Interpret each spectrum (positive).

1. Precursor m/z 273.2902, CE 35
57.071 Th / 23
70.066 Th / 30 "C4H8N+"
71.086 Th / 14 "C5H11+"
85.102 Th / 7 "C6H13+"
88.076 Th / 85 "C4H10NO+"
99.079 Th / 4
102.092 Th / 26 "C5H12NO+"
106.087 Th / 69
130.094 Th / 3
150.098 Th / 3
191.829 Th / 3
212.238 Th / 5 "C14H30N+"
230.248 Th / 10 "C14H32NO+"
252.775 Th / 4
256.263 Th / 100 "C16H34NO+"
ID: Ion formula C16H37N2O+; adduct and structure open. (p = 1.00). Retention time: 0.7 min.
Structure candidates for C16H36N2O [M+H]+, most likely first: 2-[2-aminoethyl(dodecyl)amino]ethanol, CCCCCCCCCCCCN(CCN)CCO: 10%; something else: 90%

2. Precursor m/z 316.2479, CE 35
57.071 Th / 26
60.045 Th / 5 "C2H6NO+"
60.081 Th / 3
67.055 Th / 3
69.070 Th / 4
70.066 Th / 21 "C4H8N+"
71.086 Th / 20 "C5H11+"
81.071 Th / 6 "C6H9+"
83.086 Th / 5 "C6H11+"
85.029 Th / 20 "C4H5O2+"
85.102 Th / 11 "C6H13+"
87.045 Th / 29 "C4H7O2+"
88.076 Th / 72 "C4H10NO+"
95.086 Th / 6 "C7H11+"
97.102 Th / 4
102.092 Th / 10 "C5H12NO+"
106.087 Th / 100 "C4H12NO2+"
109.101 Th / 3
121.065 Th / 4 "C8H9O+"
255.232 Th / 4
256.263 Th / 29
298.310 Th / 36
ID: Ion formula C17H34NO4+; adduct and structure open. (p = 0.90). Retention time: 0.8 min.

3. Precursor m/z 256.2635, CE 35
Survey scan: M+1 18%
55.055 Th / 1 "C4H7+"
57.071 Th / 6
69.070 Th / 1 "C5H9+"
71.050 Th / 1
71.086 Th / 4 "C5H11+"
74.061 Th / 4 "C3H8NO+"
81.070 Th / 1
83.086 Th / 2 "C6H11+"
85.102 Th / 1 "C6H13+"
88.076 Th / 16 "C4H10NO+"
95.086 Th / 1 "C7H11+"
97.102 Th / 1 "C7H13+"
100.076 Th / 1 "C5H10NO+"
102.092 Th / 9 "C5H12NO+"
107.086 Th / 1
116.107 Th / 4 "C6H14NO+"
130.123 Th / 1 "C7H16NO+"
144.138 Th / 1 "C8H18NO+"
172.169 Th / 1 "C10H22NO+"
256.263 Th / 100 "C16H34NO+ (precursor)"
ID: Ion formula C16H34NO+; adduct and structure open. Likely class: Fatty Acyls. (p = 1.00). Retention time: 1.5 min.

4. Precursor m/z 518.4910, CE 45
55.055 Th / 39
57.071 Th / 59
59.061 Th / 25
67.055 Th / 62
69.071 Th / 52 "C5H9+"
71.086 Th / 33 "C5H11+"
79.055 Th / 34 "C6H7+"
81.071 Th / 69 "C6H9+"
82.066 Th / 27 "C5H8N+"
83.086 Th / 30 "C6H11+"
89.060 Th / 26
91.055 Th / 24 "C7H7+"
93.071 Th / 33 "C7H9+"
95.086 Th / 60 "C7H11+"
105.070 Th / 22 "C8H9+"
107.086 Th / 21 "C8H11+"
109.102 Th / 28 "C8H13+"
116.053 Th / 21
167.056 Th / 22
262.253 Th / 56 "C18H32N+"
264.269 Th / 31 "C18H34N+"
280.264 Th / 100 "C18H34NO+"
ID: [M+H-H2O]+ of Cer 34:2;O2, C34H65NO3 (rule-based lipid annotation). Retention time: 5.5 min.

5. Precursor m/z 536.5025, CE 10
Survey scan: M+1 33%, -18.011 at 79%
262.253 Th / 8 "C18H32N+"
500.483 Th / 6 "C34H62NO+"
518.493 Th / 100 "C34H64NO2+"
519.497 Th / 21
536.505 Th / 3 "C34H66NO3+ (precursor)"
ID: Likely formula C34H65NO3 ([M+H]+, ion C34H66NO3+). (p = 0.95). Retention time: 6.2 min.

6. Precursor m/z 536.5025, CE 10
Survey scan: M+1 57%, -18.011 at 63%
262.253 Th / 6 "C18H32N+"
264.268 Th / 5 "C18H34N+"
500.482 Th / 5 "C34H62NO+"
506.493 Th / 4 "C33H64NO2+"
518.493 Th / 100 "C34H64NO2+"
519.496 Th / 22
536.504 Th / 92 "C34H66NO3+ (precursor)"
ID: Likely formula C34H65NO3 ([M+H]+, ion C34H66NO3+). (p = 0.92). Retention time: 7.0 min.

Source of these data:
Sample origin: Homo sapiens
Acquired on: Thermo LTQ XL
Study design: Lipidomic profiling of lung tissue from non-small cell lung cancer patients (adenocarcinoma and squamous cell carcinoma) to find discriminant lipids. Tumor tissue was compared with paired adjacent and distant normal tissue, with discovery and validation sets.
This injection: material: lung tissue; chromatography: Reversed phase; ACQUITY UPLC BEH C18 (50 x 2.1mm,1.7um)
Project: Tissue Lipidomic Profiling for Detection of Non-Small Cell Lung Cancer
